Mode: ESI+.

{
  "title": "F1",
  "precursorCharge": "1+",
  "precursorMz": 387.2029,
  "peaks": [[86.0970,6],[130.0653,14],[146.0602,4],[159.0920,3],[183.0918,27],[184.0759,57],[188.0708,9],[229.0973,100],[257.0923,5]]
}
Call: Ion C20H27N4O4+; neutral C20H26N4O4, RDBE 10; structure open. Retention 2.6 min.
Peak formulas, by exact mass: 86.0970 C5H12N+ | 130.0653 C9H8N+ | 146.0602 C9H8NO+ | 183.0918 C12H11N2+ | 184.0759 C12H10NO+ | 188.0708 C11H10NO2+ (loss of C9H17N3O2) | 229.0973 C13H13N2O2+ (loss of C7H14N2O2) | 257.0923 C14H13N2O3+ (loss of C6H14N2O)

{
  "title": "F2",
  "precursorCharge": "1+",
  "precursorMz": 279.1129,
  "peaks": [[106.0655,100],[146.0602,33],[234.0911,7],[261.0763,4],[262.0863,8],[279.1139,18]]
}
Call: C17H15N2O2+; most likely C17H14N2O2 as [M+H]+. No structure assigned. Confidence 0.82. Retention 2.6 min.
Peak formulas, by exact mass: 106.0655 C7H8N+ (loss of C10H7NO2) | 146.0602 C9H8NO+ (loss of C8H7NO) | 234.0911 C16H12NO+ (loss of CH3NO) | 262.0863 C17H12NO2+ (loss of NH3) | 279.1139 C17H15N2O2+ (precursor)

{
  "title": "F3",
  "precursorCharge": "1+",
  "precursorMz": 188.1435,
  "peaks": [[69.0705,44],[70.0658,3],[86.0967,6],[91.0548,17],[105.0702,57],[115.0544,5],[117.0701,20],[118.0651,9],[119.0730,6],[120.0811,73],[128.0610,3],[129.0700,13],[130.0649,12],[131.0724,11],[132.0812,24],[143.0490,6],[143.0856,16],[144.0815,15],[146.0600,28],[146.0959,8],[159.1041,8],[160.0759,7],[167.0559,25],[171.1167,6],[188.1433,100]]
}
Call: Ion formula C13H18N+; adduct and structure open. Confidence 0.99. Retention 2.6 min.
Peak formulas, by exact mass: 69.0705 C5H9+ (loss of C8H9N) | 70.0658 C4H8N+ (loss of C9H10) | 86.0967 C5H12N+ (loss of C8H6) | 91.0548 C7H7+ (loss of C6H11N) | 105.0702 C8H9+ (loss of C5H9N) | 115.0544 C9H7+ (loss of C4H11N) | 117.0701 C9H9+ (loss of C4H9N) | 118.0651 C8H8N+ (loss of C5H10) | 120.0811 C8H10N+ (loss of C5H8) | 129.0700 C10H9+ (loss of C3H9N) | 130.0649 C9H8N+ (loss of C4H10) | 131.0724 C9H9N+• | 132.0812 C9H10N+ (loss of C4H8) | 143.0856 C11H11+ (loss of C2H7N) | 144.0815 C10H10N+ (loss of C3H8) | 146.0959 C10H12N+ (loss of C3H6) | 159.1041 C11H13N+• | 171.1167 C13H15+ (loss of NH3) | 188.1433 C13H18N+ (precursor)

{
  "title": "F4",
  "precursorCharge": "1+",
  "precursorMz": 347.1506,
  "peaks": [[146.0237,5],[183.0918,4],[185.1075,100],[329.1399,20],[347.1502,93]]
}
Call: Tentative composition C20H19N4O2+. Confidence 0.78. Retention 2.7 min.
Peak formulas, by exact mass: 185.1075 C12H13N2+ (loss of C8H6N2O2) | 329.1399 C20H17N4O+ (loss of H2O) | 347.1502 C20H19N4O2+ (precursor)

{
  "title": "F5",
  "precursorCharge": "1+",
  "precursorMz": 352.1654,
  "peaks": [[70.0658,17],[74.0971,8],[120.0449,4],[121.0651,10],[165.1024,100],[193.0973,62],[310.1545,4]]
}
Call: Tentative composition C20H22N3O3+. Another ion of the same compound would help confirm this. Confidence 0.67. Retention 2.7 min.
Peak formulas, by exact mass: 70.0658 C4H8N+ | 74.0971 C4H12N+ | 121.0651 C8H9O+ | 165.1024 C9H13N2O+ (loss of C11H9NO2) | 193.0973 C10H13N2O2+ (loss of C10H9NO)

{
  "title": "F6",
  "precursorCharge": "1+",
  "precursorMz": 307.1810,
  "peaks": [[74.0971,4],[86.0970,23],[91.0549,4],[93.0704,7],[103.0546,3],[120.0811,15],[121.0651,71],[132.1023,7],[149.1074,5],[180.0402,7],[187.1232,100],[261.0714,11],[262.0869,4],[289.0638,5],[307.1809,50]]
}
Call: Ion formula C20H23N2O+; adduct and structure open. Confidence 0.99. Retention 2.7 min.
Peak formulas, by exact mass: 86.0970 C5H12N+ | 91.0549 C7H7+ | 93.0704 C7H9+ | 120.0811 C8H10N+ (loss of C12H13NO) | 121.0651 C8H9O+ (loss of C12H14N2) | 149.1074 C9H13N2+ (loss of C11H10O) | 187.1232 C12H15N2+ (loss of C8H8O) | 307.1809 C20H23N2O+ (precursor)

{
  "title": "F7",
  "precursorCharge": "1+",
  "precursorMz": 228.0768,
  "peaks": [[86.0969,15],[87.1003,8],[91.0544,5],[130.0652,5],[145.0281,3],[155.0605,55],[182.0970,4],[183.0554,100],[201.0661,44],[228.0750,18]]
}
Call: C12H10N3O2+; most likely C12H9N3O2 as [M+H]+. No structure assigned. Confidence 0.90. Retention 2.8 min.
Chance of each structure for C12H9N3O2 [M+H]+: 3-amino-4-(1H-indol-3-yl)-1H-pyrrole-2,5-dione, NC1=C(c2c[nH]c3ccccc23)C(=O)NC1=O (0.19) | 1-oxo-2,9-dihydropyrido[3,4-b]indole-3-carboxamide, NC(=O)c1cc2c([nH]c3ccccc32)c(=O)[nH]1 (0.13) | NC(=O)c1nccc2c1[nH]c1ccc(O)cc12 (in silico) (0.04) | NC(=O)c1nccc2c1[nH]c1c(O)cccc12 (in silico) (0.04) | something else (0.60)
Peak formulas, by exact mass: 91.0544 C7H7+ (loss of C5H3N3O2) | 130.0652 C9H8N+ (loss of C3H2N2O2) | 155.0605 C10H7N2+ (loss of C2H3NO2) | 183.0554 C11H7N2O+ (loss of CH3NO) | 201.0661 C11H9N2O2+ (loss of HCN) | 228.0750 C12H10N3O2+ (precursor)

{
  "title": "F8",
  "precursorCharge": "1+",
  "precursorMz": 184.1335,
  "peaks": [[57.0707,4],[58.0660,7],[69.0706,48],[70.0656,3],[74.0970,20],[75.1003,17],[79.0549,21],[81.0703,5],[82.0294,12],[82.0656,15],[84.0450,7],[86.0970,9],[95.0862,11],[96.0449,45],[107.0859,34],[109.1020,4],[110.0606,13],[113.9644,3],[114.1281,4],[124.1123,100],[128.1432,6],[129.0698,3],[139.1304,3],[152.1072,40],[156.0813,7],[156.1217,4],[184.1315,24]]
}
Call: C10H18NO2+; most likely C10H17NO2 as [M+H]+. No structure assigned. Confidence 0.96. Retention 2.9 min.
Peak formulas, by exact mass: 57.0707 C4H9+ (loss of C6H9NO2) | 58.0660 C3H8N+ (loss of C7H10O2) | 69.0706 C5H9+ (loss of C5H9NO2) | 74.0970 C4H12N+ (loss of C6H6O2) | 79.0549 C6H7+ (loss of C4H11NO2) | 81.0703 C6H9+ (loss of C4H9NO2) | 82.0294 C4H4NO+ (loss of C6H14O) | 82.0656 C5H8N+ (loss of C5H10O2) | 84.0450 C4H6NO+ (loss of C6H12O) | 86.0970 C5H12N+ (loss of C5H6O2) | 95.0862 C7H11+ (loss of C3H7NO2) | 96.0449 C5H6NO+ (loss of C5H12O) | 107.0859 C8H11+ (loss of C2H7NO2) | 109.1020 C8H13+ (loss of C2H5NO2) | 110.0606 C6H8NO+ (loss of C4H10O) | 114.1281 C7H16N+ (loss of C3H2O2) | 124.1123 C8H14N+ (loss of C2H4O2) | 128.1432 C8H18N+ (loss of C2O2) | 152.1072 C9H14NO+ (loss of CH4O) | 184.1315 C10H18NO2+ (precursor)

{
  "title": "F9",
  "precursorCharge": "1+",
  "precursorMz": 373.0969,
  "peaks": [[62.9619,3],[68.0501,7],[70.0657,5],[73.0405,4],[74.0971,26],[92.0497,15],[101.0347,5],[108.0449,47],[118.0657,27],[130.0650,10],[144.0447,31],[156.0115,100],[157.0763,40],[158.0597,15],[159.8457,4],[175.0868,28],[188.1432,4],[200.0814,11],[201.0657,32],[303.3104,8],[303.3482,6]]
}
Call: C17H17N4O4S+; most likely C17H16N4O4S as [M+H]+. No structure assigned. Confidence 0.98. Retention 2.9 min.
Peak formulas, by exact mass: 68.0501 C4H6N+ | 70.0657 C4H8N+ | 73.0405 C2H5N2O+ | 92.0497 C6H6N+ | 101.0347 C3H5N2O2+ | 108.0449 C6H6NO+ | 118.0657 C8H8N+ | 130.0650 C9H8N+ | 144.0447 C9H6NO+ | 156.0115 C6H6NO2S+ | 157.0763 C10H9N2+ | 158.0597 C10H8NO+ | 175.0868 C10H11N2O+ (loss of C7H6N2O3S) | 200.0814 C11H10N3O+ (loss of C6H7NO3S)

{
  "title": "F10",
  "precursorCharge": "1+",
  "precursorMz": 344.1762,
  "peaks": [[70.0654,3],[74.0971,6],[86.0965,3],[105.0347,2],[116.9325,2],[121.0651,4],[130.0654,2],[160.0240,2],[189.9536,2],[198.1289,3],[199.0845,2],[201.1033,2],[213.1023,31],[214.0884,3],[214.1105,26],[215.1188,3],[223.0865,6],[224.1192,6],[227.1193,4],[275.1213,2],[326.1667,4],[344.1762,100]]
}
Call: Tentative composition C22H22N3O+. Confidence 0.51. Retention 3.0 min.
Peak formulas, by exact mass: 70.0654 C4H8N+ | 74.0971 C4H12N+ | 86.0965 C5H12N+ | 105.0347 C7H5O+ | 121.0651 C8H9O+ | 130.0654 C9H8N+ | 198.1289 C14H16N+ (loss of C8H6N2O) | 201.1033 C12H13N2O+ (loss of C10H9N) | 213.1023 C13H13N2O+ (loss of C9H9N) | 214.1105 C13H14N2O+• | 215.1188 C13H15N2O+ (loss of C9H7N) | 223.0865 C14H11N2O+ (loss of C8H11N) | 224.1192 C14H14N3+ (loss of C8H8O) | 227.1193 C14H15N2O+ (loss of C8H7N) | 326.1667 C22H20N3+ (loss of H2O) | 344.1762 C22H22N3O+ (precursor)

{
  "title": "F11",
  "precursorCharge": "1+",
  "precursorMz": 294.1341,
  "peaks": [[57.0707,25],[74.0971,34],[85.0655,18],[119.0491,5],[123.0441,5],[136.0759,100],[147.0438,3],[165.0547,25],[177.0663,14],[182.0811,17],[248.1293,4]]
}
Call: C15H20NO5+; most likely C15H19NO5 as [M+H]+. No structure assigned. Likely class: Carboxylic acids and derivatives. Confidence 0.98. Retention 3.0 min.
Peak formulas, by exact mass: 57.0707 C4H9+ | 74.0971 C4H12N+ | 85.0655 C5H9O+ | 119.0491 C8H7O+ (loss of C7H13NO4) | 123.0441 C7H7O2+ (loss of C8H13NO3) | 136.0759 C8H10NO+ (loss of C7H10O4) | 165.0547 C9H9O3+ (loss of C6H11NO2) | 182.0811 C9H12NO3+ (loss of C6H8O2)

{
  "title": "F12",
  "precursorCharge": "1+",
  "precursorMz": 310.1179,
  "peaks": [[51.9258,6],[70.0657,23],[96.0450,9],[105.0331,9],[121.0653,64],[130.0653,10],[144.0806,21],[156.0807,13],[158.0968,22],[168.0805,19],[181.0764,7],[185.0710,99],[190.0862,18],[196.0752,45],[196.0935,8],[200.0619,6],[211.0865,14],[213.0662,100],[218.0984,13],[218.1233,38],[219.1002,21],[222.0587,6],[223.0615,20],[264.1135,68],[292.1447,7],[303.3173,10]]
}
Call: C17H16N3O3+; most likely C17H15N3O3 as [M+H]+. No structure assigned. Confidence 0.94. Retention 3.0 min.
Chance of each structure for C17H15N3O3 [M+H]+: O=C(O)C1CCCN1C(=O)c1cc2c(cn1)[nH]c1ccccc12 (0.41) | something else (0.59)
Peak formulas, by exact mass: 70.0657 C4H8N+ | 96.0450 C5H6NO+ | 105.0331 C7H5O+ | 121.0653 C8H9O+ (loss of C9H7N3O2) | 130.0653 C9H8N+ (loss of C8H8N2O3) | 144.0806 C10H10N+ (loss of C7H6N2O3) | 156.0807 C11H10N+ (loss of C6H6N2O3) | 158.0968 C11H12N+ (loss of C6H4N2O3) | 168.0805 C12H10N+ (loss of C5H6N2O3) | 181.0764 C12H9N2+ (loss of C5H7NO3) | 185.0710 C11H9N2O+ (loss of C6H7NO2) | 190.0862 C11H12NO2+ (loss of C6H4N2O) | 196.0752 C13H10NO+ (loss of C4H6N2O2) | 211.0865 C13H11N2O+ (loss of C4H5NO2) | 213.0662 C12H9N2O2+ (loss of C5H7NO) | 219.1002 C11H13N3O2+• | 264.1135 C16H14N3O+ (loss of CH2O2)

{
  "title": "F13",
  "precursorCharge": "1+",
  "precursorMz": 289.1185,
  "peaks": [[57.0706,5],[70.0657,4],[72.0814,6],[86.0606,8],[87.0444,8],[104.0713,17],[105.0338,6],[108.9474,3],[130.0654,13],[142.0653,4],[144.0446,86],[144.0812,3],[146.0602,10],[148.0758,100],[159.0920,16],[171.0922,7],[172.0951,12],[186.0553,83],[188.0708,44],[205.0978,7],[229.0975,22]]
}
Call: C15H17N2O4+; most likely C15H16N2O4 as [M+H]+. No structure assigned. Confidence 0.98. Retention 3.1 min.
Peak formulas, by exact mass: 57.0706 C4H9+ | 72.0814 C4H10N+ | 86.0606 C4H8NO+ | 87.0444 C4H7O2+ | 104.0713 C4H10NO2+ (loss of C11H7NO2) | 105.0338 C7H5O+ (loss of C8H12N2O3) | 130.0654 C9H8N+ (loss of C6H9NO4) | 144.0446 C9H6NO+ (loss of C6H11NO3) | 146.0602 C9H8NO+ (loss of C6H9NO3) | 148.0758 C9H10NO+ (loss of C6H7NO3) | 159.0920 C10H11N2+ (loss of C5H6O4) | 171.0922 C11H11N2+ (loss of C4H6O4) | 186.0553 C11H8NO2+ (loss of C4H9NO2) | 188.0708 C11H10NO2+ (loss of C4H7NO2) | 205.0978 C11H13N2O2+ (loss of C4H4O2) | 229.0975 C13H13N2O2+ (loss of C2H4O2)

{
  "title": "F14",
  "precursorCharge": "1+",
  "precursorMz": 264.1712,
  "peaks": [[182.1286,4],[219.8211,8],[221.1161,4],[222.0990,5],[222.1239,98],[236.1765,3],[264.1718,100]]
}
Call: Ion formula C14H22N3O2+; adduct and structure open. Confidence 0.99. Retention 3.1 min.
Peak formulas, by exact mass: 222.1239 C11H16N3O2+ (loss of C3H6) | 264.1718 C14H22N3O2+ (precursor)

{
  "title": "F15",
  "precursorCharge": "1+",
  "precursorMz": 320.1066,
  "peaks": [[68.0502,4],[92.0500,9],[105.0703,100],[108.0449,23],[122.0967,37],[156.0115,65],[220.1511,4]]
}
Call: C15H18N3O3S+; most likely C15H17N3O3S as [M+H]+. No structure assigned. Likely class: Benzene and substituted derivatives. Confidence 1.00. Retention 3.1 min.
Chance of each structure for C15H17N3O3S [M+H]+: Nc1ccc(S(=O)(=O)NC(=O)NCCc2ccccc2)cc1 (in silico) (0.23) | something else (0.77)
Peak formulas, by exact mass: 68.0502 C4H6N+ | 92.0500 C6H6N+ | 105.0703 C8H9+ | 108.0449 C6H6NO+ | 122.0967 C8H12N+ (loss of C7H6N2O3S) | 156.0115 C6H6NO2S+ (loss of C9H12N2O)

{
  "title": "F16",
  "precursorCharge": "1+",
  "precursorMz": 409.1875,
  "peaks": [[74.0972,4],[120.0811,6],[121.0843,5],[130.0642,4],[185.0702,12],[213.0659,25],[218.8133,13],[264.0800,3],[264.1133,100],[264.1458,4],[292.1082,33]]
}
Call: C22H25N4O4+; most likely C22H24N4O4 as [M+H]+. No structure assigned. Likely class: Carboxylic acids and derivatives. Confidence 0.97. Retention 3.2 min.
Peak formulas, by exact mass: 120.0811 C8H10N+ | 213.0659 C12H9N2O2+ (loss of C10H16N2O2) | 264.1133 C16H14N3O+ (loss of C6H11NO3) | 292.1082 C17H14N3O2+ (loss of C5H11NO2)

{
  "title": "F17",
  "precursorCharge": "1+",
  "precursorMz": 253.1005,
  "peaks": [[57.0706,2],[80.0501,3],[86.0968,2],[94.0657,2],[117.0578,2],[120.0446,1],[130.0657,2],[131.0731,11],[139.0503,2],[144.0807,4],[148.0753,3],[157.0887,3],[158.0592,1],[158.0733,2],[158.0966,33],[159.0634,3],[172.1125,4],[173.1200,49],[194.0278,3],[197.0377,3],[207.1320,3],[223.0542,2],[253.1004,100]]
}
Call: C12H17N2O2S+; most likely C12H16N2O2S as [M+H]+. No structure assigned. Confidence 0.95. Retention 3.2 min.
Peak formulas, by exact mass: 80.0501 C5H6N+ (loss of C7H11NO2S) | 86.0968 C5H12N+ (loss of C7H5NO2S) | 131.0731 C9H9N+• | 144.0807 C10H10N+ (loss of C2H7NO2S) | 148.0753 C9H10NO+ (loss of C3H7NOS) | 158.0966 C11H12N+ (loss of CH5NO2S) | 172.1125 C12H14N+ (loss of H3NO2S) | 173.1200 C12H15N+• | 194.0278 C9H8NO2S+ (loss of C3H9N) | 197.0377 C8H9N2O2S+ (loss of C4H8) | 253.1004 C12H17N2O2S+ (precursor)

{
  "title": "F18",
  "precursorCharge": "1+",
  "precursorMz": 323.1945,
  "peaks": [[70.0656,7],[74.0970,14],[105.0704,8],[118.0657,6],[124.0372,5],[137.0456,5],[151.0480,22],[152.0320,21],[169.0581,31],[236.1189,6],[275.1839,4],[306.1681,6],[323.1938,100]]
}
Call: C15H28N2NaO4+; most likely C15H28N2O4 as [M+Na]+. No structure assigned. Likely class: Carboxylic acids and derivatives. Confidence 0.98. Retention 3.6 min.
Chance of each structure for C15H28N2O4 [M+Na]+: Gln-C10:0, CCCCCCCCCC(=O)NC(CCC(N)=O)C(=O)O (0.07) | something else (0.93)
Peak formulas, by exact mass: 70.0656 C4H8N+ | 74.0970 C4H12N+ | 105.0704 C8H9+ | 118.0657 C8H8N+ | 124.0372 C4H7NNaO2+ (loss of C11H21NO2) | 151.0480 C5H8N2NaO2+ (loss of C10H20O2) | 152.0320 C5H7NNaO3+ (loss of C10H21NO) | 169.0581 C5H10N2NaO3+ (loss of C10H18O) | 306.1681 C15H25NNaO4+ (loss of NH3) | 323.1938 C15H28N2NaO4+ (precursor)

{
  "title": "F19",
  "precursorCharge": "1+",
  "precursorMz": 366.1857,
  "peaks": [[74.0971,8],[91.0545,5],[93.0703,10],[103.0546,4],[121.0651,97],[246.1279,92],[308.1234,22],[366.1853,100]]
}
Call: Tentative composition C26H24NO+. Confidence 0.57. Retention 3.6 min.
Peak formulas, by exact mass: 74.0971 C4H12N+ | 91.0545 C7H7+ | 93.0703 C7H9+ | 121.0651 C8H9O+ | 246.1279 C18H16N+ (loss of C8H8O) | 366.1853 C26H24NO+ (precursor)

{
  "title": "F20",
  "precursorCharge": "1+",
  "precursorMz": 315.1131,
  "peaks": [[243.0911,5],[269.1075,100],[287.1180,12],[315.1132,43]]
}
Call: C20H15N2O2+; most likely C20H14N2O2 as [M+H]+. No structure assigned. Confidence 0.90. Retention 3.7 min.
Chance of each structure for C20H14N2O2 [M+H]+: O=C(O)c1cc2c([nH]c3ccccc32)c(C=Cc2ccccc2)n1 (0.49) | C=C(c1ccccc1)c1nc(C(=O)O)cc2c1[nH]c1ccccc12 (0.07) | something else (0.44)
Peak formulas, by exact mass: 269.1075 C19H13N2+ (loss of CH2O2) | 287.1180 C19H15N2O+ (loss of CO) | 315.1132 C20H15N2O2+ (precursor)

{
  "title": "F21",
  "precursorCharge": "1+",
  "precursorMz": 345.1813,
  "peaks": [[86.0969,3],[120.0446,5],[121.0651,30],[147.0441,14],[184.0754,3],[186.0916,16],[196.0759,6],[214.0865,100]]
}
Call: C19H25N2O4+; most likely C19H24N2O4 as [M+H]+. No structure assigned. Likely class: Carboxylic acids and derivatives. Confidence 0.76. Retention 3.8 min.
Peak formulas, by exact mass: 120.0446 C7H6NO+ | 121.0651 C8H9O+ | 147.0441 C9H7O2+ (loss of C10H18N2O2) | 186.0916 C12H12NO+ (loss of C7H13NO3) | 196.0759 C13H10NO+ (loss of C6H15NO3) | 214.0865 C13H12NO2+ (loss of C6H13NO2)

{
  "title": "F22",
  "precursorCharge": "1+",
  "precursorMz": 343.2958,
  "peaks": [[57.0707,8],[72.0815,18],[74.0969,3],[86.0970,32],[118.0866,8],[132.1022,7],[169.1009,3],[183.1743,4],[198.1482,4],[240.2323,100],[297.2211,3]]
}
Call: Formula C19H38N2O3, ion [M+H]+. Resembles Lauramidopropyl betaine (CCCCCCCCCCCC(=O)NCCC[N+](C)(C)CC(=O)[O-]) but not peak for peak; possibly an isomer. Chain isomers are possible. Belongs to Carboxylic acids and derivatives. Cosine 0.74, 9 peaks. Retention 4.0 min.
Peak formulas, by exact mass: 57.0707 C4H9+ | 183.1743 C12H23O+ (loss of C7H16N2O2) | 240.2323 C15H30NO+ (loss of C4H9NO2)

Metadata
Organism or sample type: Bacillus subtilis
Study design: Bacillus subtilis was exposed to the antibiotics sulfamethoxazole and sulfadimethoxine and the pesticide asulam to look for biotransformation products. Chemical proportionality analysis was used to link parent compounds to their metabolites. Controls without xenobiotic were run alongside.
Treatment: asulam
Title: ChemProp2-Xenobiotic Metabolism
